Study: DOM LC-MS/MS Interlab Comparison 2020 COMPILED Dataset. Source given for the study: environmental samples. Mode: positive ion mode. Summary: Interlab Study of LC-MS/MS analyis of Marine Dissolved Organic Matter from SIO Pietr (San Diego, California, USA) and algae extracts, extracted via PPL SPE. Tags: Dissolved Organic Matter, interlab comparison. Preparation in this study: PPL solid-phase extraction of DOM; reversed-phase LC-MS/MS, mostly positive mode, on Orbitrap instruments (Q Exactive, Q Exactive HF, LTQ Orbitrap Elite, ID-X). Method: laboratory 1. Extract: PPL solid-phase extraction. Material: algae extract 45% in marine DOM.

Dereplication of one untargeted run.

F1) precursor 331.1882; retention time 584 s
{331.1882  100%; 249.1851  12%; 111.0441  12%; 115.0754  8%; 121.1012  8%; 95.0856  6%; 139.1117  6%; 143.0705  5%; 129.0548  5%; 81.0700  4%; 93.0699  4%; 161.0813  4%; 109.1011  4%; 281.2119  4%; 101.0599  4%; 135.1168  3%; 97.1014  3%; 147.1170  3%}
Composition C18H28NaO4+; not identified further. This ion alone may not settle the call. Confidence 0.91.
Fragment ions: 81.0700 C6H9+; 93.0699 C7H9+; 95.0856 C7H11+; 97.1014 C7H13+; 101.0599 C5H9O2+; 109.1011 C8H13+; 111.0441 C6H7O2+; 115.0754 C6H11O2+; 129.0548 C6H9O3+; 135.1168 C10H15+ loss of C8H13NaO4; 139.1117 C9H15O+ loss of C9H13NaO3; 143.0705 C7H11O3+ loss of C11H17NaO; 147.1170 C11H15+ loss of C7H13NaO4; 161.0813 C7H13O4+ loss of C11H15Na; 249.1851 C16H25O2+ loss of C2H3NaO2; 331.1882 C18H28NaO4+ precursor

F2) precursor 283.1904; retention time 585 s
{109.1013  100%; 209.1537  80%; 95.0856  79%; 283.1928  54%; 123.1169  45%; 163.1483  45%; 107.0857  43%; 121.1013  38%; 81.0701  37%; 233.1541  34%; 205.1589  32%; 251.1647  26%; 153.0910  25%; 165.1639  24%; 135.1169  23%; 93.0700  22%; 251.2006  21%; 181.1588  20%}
Unassigned.

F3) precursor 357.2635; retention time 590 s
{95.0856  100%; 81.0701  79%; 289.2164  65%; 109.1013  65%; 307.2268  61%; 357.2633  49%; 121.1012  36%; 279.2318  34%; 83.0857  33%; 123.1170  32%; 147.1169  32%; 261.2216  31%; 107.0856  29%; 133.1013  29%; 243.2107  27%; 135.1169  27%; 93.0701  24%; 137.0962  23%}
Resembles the [M+H]+ spectrum of 8-hydroxy-8-(3-octyloxiran-2-yl)octanoic acid (CCCCCCCCC1OC1C(O)CCCCCCC(=O)O, m/z 315.2530); the precursor differs by +C2H2O. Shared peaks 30, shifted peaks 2. Likely C20H36O5, observed as [M+H]+. Treat the relationship as a lead only.
Fragment ions: 81.0701 C6H9+; 83.0857 C6H11+; 93.0701 C7H9+; 95.0856 C7H11+; 107.0856 C8H11+; 109.1013 C8H13+; 123.1170 C9H15+; 135.1169 C10H15+; 137.0962 C9H13O+; 147.1169 C11H15+; 243.2107 C18H27+ loss of C2H10O5; 261.2216 C18H29O+ loss of C2H8O4; 279.2318 C18H31O2+ loss of C2H6O3; 357.2633 C20H37O5+ precursor

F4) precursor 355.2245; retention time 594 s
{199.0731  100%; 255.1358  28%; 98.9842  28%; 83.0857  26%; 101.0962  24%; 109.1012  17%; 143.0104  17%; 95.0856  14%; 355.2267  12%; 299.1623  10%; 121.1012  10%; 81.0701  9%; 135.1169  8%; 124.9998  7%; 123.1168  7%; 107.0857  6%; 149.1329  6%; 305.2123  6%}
C16H36O6P+; most likely C16H35O6P as [M+H]+. No structure assigned. Confidence 0.96.
Fragment ions: 81.0701 C6H9+; 83.0857 C6H11+; 95.0856 C7H11+; 98.9842 H4O4P+; 101.0962 C6H13O+; 107.0857 C8H11+; 109.1012 C8H13+; 123.1168 C9H15+; 124.9998 C2H6O4P+; 135.1169 C10H15+; 143.0104 C2H8O5P+; 149.1329 C11H17+; 199.0731 C6H16O5P+ loss of C10H20O; 255.1358 C10H24O5P+ loss of C6H12O; 299.1623 C12H28O6P+ loss of C4H8; 355.2267 C16H36O6P+ precursor
Candidates for C16H35O6P [M+H]+, with the chance of each: 0.22 CCCCOCCOP(=O)(OCCCC)OCCOCCCC (in silico); 0.78 not listed

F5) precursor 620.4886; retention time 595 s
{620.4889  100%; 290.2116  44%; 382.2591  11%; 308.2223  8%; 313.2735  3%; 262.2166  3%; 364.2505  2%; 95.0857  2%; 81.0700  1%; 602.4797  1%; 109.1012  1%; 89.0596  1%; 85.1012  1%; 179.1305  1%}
Best ion formula, uncertain: C37H66NO6+. Confidence 0.84.
Fragment ions: 262.2166 C17H28NO+; 290.2116 C18H28NO2+; 308.2223 C18H30NO3+; 313.2735 C19H37O3+; 382.2591 C21H36NO5+; 620.4889 C37H66NO6+ precursor

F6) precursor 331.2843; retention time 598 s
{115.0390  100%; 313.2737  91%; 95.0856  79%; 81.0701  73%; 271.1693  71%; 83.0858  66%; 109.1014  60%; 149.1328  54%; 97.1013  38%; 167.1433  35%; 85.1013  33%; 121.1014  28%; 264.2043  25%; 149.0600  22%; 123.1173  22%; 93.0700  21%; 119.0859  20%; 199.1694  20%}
C19H39O4+; most likely C19H38O4 as [M+H]+. No structure assigned. Confidence 1.00.
Fragment ions: 81.0701 C6H9+; 83.0858 C6H11+; 85.1013 C6H13+; 93.0700 C7H9+; 95.0856 C7H11+; 97.1013 C7H13+; 109.1014 C8H13+; 115.0390 C5H7O3+; 119.0859 C9H11+; 123.1173 C9H15+; 149.1328 C11H17+ loss of C8H22O4; 167.1433 C11H19O+ loss of C8H20O3; 199.1694 C12H23O2+ loss of C7H16O2; 313.2737 C19H37O3+ loss of H2O

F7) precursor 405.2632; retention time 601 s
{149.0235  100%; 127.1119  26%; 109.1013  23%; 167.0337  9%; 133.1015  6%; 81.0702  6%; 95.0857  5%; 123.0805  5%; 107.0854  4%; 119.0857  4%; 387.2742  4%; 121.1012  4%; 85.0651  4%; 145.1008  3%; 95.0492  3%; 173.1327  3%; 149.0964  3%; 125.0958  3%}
C24H37O5+; most likely C24H36O5 as [M+H]+. No structure assigned. Confidence 0.94.
Fragment ions: 81.0702 C6H9+; 95.0857 C7H11+; 107.0854 C8H11+; 109.1013 C8H13+; 123.0805 C8H11O+; 127.1119 C8H15O+; 133.1015 C10H13+; 149.0235 C8H5O3+; 167.0337 C8H7O4+
Candidates for C24H36O5 [M+H]+, with the chance of each: 0.07 2-O-octanoyl 1-O-octyl benzene-1,2-dicarboxylate, CCCCCCCCOC(=O)c1ccccc1C(=O)OC(=O)CCCCCCC; 0.05 CCCCC(CC)COC(=O)c1ccccc1C(=O)OCC(CC)CCC(C)=O (in silico); 0.03 CCCCCCCCOC(=O)c1ccccc1C(=O)OCCCCCCCC=O (in silico); 0.85 not listed

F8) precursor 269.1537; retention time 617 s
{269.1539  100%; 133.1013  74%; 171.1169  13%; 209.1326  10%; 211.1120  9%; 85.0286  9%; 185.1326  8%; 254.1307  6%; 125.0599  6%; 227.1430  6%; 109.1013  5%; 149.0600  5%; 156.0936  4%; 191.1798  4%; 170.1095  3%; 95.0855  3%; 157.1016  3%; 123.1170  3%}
Composition C18H21O2+; not identified further. Confidence 1.00.
Fragment ions: 85.0286 C4H5O2+ loss of C14H16; 95.0855 C7H11+ loss of C11H10O2; 109.1013 C8H13+ loss of C10H8O2; 123.1170 C9H15+ loss of C9H6O2; 125.0599 C7H9O2+ loss of C11H12; 133.1013 C10H13+ loss of C8H8O2; 149.0600 C9H9O2+ loss of C9H12; 157.1016 C12H13+ loss of C6H8O2; 171.1169 C13H15+ loss of C5H6O2; 185.1326 C14H17+ loss of C4H4O2; 209.1326 C16H17+ loss of C2H4O2; 211.1120 C15H15O+ loss of C3H6O; 227.1430 C16H19O+ loss of C2H2O; 269.1539 C18H21O2+ precursor

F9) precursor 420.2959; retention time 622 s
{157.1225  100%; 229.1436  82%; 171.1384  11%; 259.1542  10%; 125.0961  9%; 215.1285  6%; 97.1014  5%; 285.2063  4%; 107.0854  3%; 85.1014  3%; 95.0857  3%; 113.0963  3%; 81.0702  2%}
C21H42NO7+; most likely C21H38O7 as [M+NH4]+. No structure assigned. Confidence 0.92.
Fragment ions: 97.1014 C7H13+; 125.0961 C8H13O+; 157.1225 C9H17O2+; 171.1384 C10H19O2+; 215.1285 C11H19O4+; 229.1436 C12H21O4+ loss of C9H21NO3; 259.1542 C13H23O5+ loss of C8H19NO2

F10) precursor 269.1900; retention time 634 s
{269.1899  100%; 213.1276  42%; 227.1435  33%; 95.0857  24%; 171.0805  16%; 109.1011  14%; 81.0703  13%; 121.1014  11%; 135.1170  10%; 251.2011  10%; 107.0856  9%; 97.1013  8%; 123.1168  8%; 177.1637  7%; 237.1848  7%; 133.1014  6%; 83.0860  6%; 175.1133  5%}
Composition C19H25O+; not identified further. Confidence 0.99.
Fragment ions: 81.0703 C6H9+ loss of C13H16O; 83.0860 C6H11+ loss of C13H14O; 95.0857 C7H11+ loss of C12H14O; 97.1013 C7H13+ loss of C12H12O; 107.0856 C8H11+ loss of C11H14O; 109.1011 C8H13+ loss of C11H12O; 123.1168 C9H15+ loss of C10H10O; 133.1014 C10H13+ loss of C9H12O; 135.1170 C10H15+ loss of C9H10O; 171.0805 C12H11O+ loss of C7H14; 177.1637 C13H21+ loss of C6H4O; 213.1276 C15H17O+ loss of C4H8; 227.1435 C16H19O+ loss of C3H6; 269.1899 C19H25O+ precursor
Candidates for C19H24O [M+H]+, with the chance of each: 0.10 CC1CCCC2(C)C1=CC(=O)c1cc(C(C)C)ccc12; 0.90 not listed

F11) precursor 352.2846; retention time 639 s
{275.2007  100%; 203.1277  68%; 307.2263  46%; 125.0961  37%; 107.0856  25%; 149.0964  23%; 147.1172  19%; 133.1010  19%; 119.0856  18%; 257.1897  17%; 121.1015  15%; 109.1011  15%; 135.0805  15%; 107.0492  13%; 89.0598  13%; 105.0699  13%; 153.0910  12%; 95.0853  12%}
Composition C21H38NO3+; not identified further. Confidence 1.00.
Fragment ions: 95.0853 C7H11+; 105.0699 C8H9+; 107.0492 C7H7O+; 107.0856 C8H11+; 109.1011 C8H13+; 119.0856 C9H11+; 125.0961 C8H13O+; 133.1010 C10H13+; 135.0805 C9H11O+; 147.1172 C11H15+; 149.0964 C10H13O+; 153.0910 C9H13O2+ loss of C12H25NO; 257.1897 C18H25O+ loss of C3H13NO2; 275.2007 C18H27O2+ loss of C3H11NO; 307.2263 C19H31O3+ loss of C2H7N

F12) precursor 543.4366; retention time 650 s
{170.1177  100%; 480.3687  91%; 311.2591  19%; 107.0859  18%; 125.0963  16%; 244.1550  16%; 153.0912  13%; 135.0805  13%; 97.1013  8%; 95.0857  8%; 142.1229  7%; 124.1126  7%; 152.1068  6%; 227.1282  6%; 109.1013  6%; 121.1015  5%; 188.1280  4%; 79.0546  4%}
C30H59N2O6+; most likely C30H55NO6 as [M+NH4]+. No structure assigned. Confidence 0.99.
Fragment ions: 95.0857 C7H11+; 97.1013 C7H13+; 107.0859 C8H11+; 109.1013 C8H13+; 124.1126 C8H14N+; 125.0963 C8H13O+; 135.0805 C9H11O+; 142.1229 C8H16NO+; 152.1068 C9H14NO+; 153.0912 C9H13O2+; 170.1177 C9H16NO2+; 188.1280 C9H18NO3+; 227.1282 C12H19O4+; 244.1550 C12H22NO4+; 311.2591 C19H35O3+; 480.3687 C28H50NO5+ loss of C2H9NO

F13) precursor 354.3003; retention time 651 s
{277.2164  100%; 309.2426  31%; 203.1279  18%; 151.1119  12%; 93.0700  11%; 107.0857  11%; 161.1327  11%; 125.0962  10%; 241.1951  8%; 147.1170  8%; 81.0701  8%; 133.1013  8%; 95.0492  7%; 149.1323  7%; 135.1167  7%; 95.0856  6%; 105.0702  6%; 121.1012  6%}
Composition C21H40NO3+; not identified further. Confidence 0.97.
Fragment ions: 81.0701 C6H9+; 93.0700 C7H9+; 95.0492 C6H7O+; 95.0856 C7H11+; 105.0702 C8H9+; 107.0857 C8H11+; 125.0962 C8H13O+; 133.1013 C10H13+; 135.1167 C10H15+; 147.1170 C11H15+; 149.1323 C11H17+; 151.1119 C10H15O+; 161.1327 C12H17+ loss of C9H23NO3; 241.1951 C18H25+ loss of C3H15NO3; 277.2164 C18H29O2+ loss of C3H11NO; 309.2426 C19H33O3+ loss of C2H7N

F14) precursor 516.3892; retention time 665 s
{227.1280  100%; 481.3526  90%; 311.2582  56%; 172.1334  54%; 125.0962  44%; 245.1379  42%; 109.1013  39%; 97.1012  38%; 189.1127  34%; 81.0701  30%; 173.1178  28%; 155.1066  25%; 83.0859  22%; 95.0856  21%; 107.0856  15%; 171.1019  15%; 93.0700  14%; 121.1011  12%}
Composition C28H54NO7+; not identified further. Confidence 0.99.
Fragment ions: 81.0701 C6H9+; 83.0859 C6H11+; 93.0700 C7H9+; 95.0856 C7H11+; 97.1012 C7H13+; 107.0856 C8H11+; 109.1013 C8H13+; 125.0962 C8H13O+; 155.1066 C9H15O2+; 171.1019 C9H15O3+; 172.1334 C9H18NO2+; 173.1178 C9H17O3+; 189.1127 C9H17O4+; 227.1280 C12H19O4+; 245.1379 C12H21O5+; 311.2582 C19H35O3+; 481.3526 C28H49O6+ loss of H2O + NH3

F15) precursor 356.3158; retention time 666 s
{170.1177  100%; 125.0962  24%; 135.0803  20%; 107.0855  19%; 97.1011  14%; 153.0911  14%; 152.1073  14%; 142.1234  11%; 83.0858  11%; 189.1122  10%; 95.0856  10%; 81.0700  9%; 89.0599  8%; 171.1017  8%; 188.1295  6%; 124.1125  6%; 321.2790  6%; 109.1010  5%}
C21H42NO3+; most likely C21H41NO3 as [M+H]+. No structure assigned. Confidence 0.98.
Fragment ions: 81.0700 C6H9+; 83.0858 C6H11+; 95.0856 C7H11+; 97.1011 C7H13+; 107.0855 C8H11+; 109.1010 C8H13+; 124.1125 C8H14N+; 125.0962 C8H13O+; 135.0803 C9H11O+; 142.1234 C8H16NO+; 152.1073 C9H14NO+; 153.0911 C9H13O2+; 170.1177 C9H16NO2+ loss of C12H26O; 171.1017 C9H15O3+ loss of C12H27N; 321.2790 C21H37O2+ loss of H2O + NH3
Candidates for C21H41NO3 [M+H]+, with the chance of each: 0.13 CCCCCCCCCCCCOC(=O)CCCCCCCC(N)=O (in silico); 0.87 not listed

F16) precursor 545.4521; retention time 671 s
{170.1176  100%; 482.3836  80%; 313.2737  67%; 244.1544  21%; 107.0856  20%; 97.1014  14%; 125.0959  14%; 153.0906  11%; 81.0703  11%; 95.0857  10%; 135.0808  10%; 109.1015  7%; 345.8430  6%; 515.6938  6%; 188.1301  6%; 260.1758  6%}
C30H61N2O6+; most likely C30H57NO6 as [M+NH4]+. No structure assigned. Confidence 0.96.
Fragment ions: 81.0703 C6H9+; 95.0857 C7H11+; 97.1014 C7H13+; 107.0856 C8H11+; 109.1015 C8H13+; 125.0959 C8H13O+; 135.0808 C9H11O+; 153.0906 C9H13O2+; 170.1176 C9H16NO2+; 244.1544 C12H22NO4+; 313.2737 C19H37O3+; 482.3836 C28H52NO5+ loss of C2H9NO
Candidates for C30H57NO6 [M+NH4]+, with the chance of each: 0.09 CCCCCCCCCCCCCCCCCC(=O)OC(CO)COC(=O)CCCCCCCC(N)=O (in silico); 0.06 CCCCCCCCCCCCCCCCCC(=O)OCC(CO)OC(=O)CCCCCCCC(N)=O (in silico); 0.85 not listed

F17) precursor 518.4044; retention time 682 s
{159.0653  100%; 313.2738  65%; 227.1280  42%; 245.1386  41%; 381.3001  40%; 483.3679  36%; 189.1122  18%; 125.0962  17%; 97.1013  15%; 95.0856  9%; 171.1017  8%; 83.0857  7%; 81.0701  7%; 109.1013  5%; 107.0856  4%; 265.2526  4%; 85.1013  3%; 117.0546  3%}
C28H56NO7+; most likely C28H52O7 as [M+NH4]+. No structure assigned. Confidence 0.97.
Fragment ions: 81.0701 C6H9+; 83.0857 C6H11+; 95.0856 C7H11+; 97.1013 C7H13+; 107.0856 C8H11+; 109.1013 C8H13+; 125.0962 C8H13O+; 159.0653 C7H11O4+; 171.1017 C9H15O3+; 189.1122 C9H17O4+; 227.1280 C12H19O4+; 245.1386 C12H21O5+; 265.2526 C18H33O+; 313.2738 C19H37O3+; 483.3679 C28H51O6+ loss of H2O + NH3

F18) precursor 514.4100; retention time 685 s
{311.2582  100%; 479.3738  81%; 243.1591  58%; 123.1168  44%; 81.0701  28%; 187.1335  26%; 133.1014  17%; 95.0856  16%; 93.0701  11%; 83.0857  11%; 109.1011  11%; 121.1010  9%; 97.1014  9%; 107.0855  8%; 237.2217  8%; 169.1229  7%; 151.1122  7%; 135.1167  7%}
Composition C29H56NO6+; not identified further. Confidence 0.99.
Fragment ions: 81.0701 C6H9+; 83.0857 C6H11+; 93.0701 C7H9+; 95.0856 C7H11+; 97.1014 C7H13+; 107.0855 C8H11+; 109.1011 C8H13+; 123.1168 C9H15+; 133.1014 C10H13+; 135.1167 C10H15+; 151.1122 C10H15O+; 169.1229 C10H17O2+; 187.1335 C10H19O3+; 237.2217 C16H29O+; 243.1591 C13H23O4+; 311.2582 C19H35O3+; 479.3738 C29H51O5+ loss of H2O + NH3

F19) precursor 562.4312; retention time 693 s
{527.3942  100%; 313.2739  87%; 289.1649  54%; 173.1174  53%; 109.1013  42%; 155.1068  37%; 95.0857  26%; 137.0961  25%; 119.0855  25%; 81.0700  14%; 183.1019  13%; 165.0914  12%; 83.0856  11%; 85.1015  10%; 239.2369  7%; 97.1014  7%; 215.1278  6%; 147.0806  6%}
C30H60NO8+; most likely C30H56O8 as [M+NH4]+. No structure assigned. Confidence 1.00.
Fragment ions: 81.0700 C6H9+; 83.0856 C6H11+; 85.1015 C6H13+; 95.0857 C7H11+; 97.1014 C7H13+; 109.1013 C8H13+; 119.0855 C9H11+; 137.0961 C9H13O+; 147.0806 C10H11O+; 155.1068 C9H15O2+; 165.0914 C10H13O2+; 173.1174 C9H17O3+; 183.1019 C10H15O3+; 215.1278 C11H19O4+; 239.2369 C16H31O+; 289.1649 C14H25O6+; 313.2739 C19H37O3+; 527.3942 C30H55O7+ loss of H2O + NH3

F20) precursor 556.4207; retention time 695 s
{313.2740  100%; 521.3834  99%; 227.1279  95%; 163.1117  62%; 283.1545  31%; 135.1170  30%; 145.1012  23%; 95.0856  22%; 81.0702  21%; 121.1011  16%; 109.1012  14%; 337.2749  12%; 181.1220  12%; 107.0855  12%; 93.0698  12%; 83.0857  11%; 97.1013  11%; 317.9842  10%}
C31H58NO7+; most likely C31H54O7 as [M+NH4]+. No structure assigned. Confidence 0.97.
Fragment ions: 81.0702 C6H9+; 83.0857 C6H11+; 93.0698 C7H9+; 95.0856 C7H11+; 97.1013 C7H13+; 107.0855 C8H11+; 109.1012 C8H13+; 135.1170 C10H15+; 145.1012 C11H13+; 163.1117 C11H15O+; 181.1220 C11H17O2+; 227.1279 C12H19O4+; 283.1545 C15H23O5+; 313.2740 C19H37O3+; 337.2749 C21H37O3+; 521.3834 C31H53O6+ loss of H2O + NH3
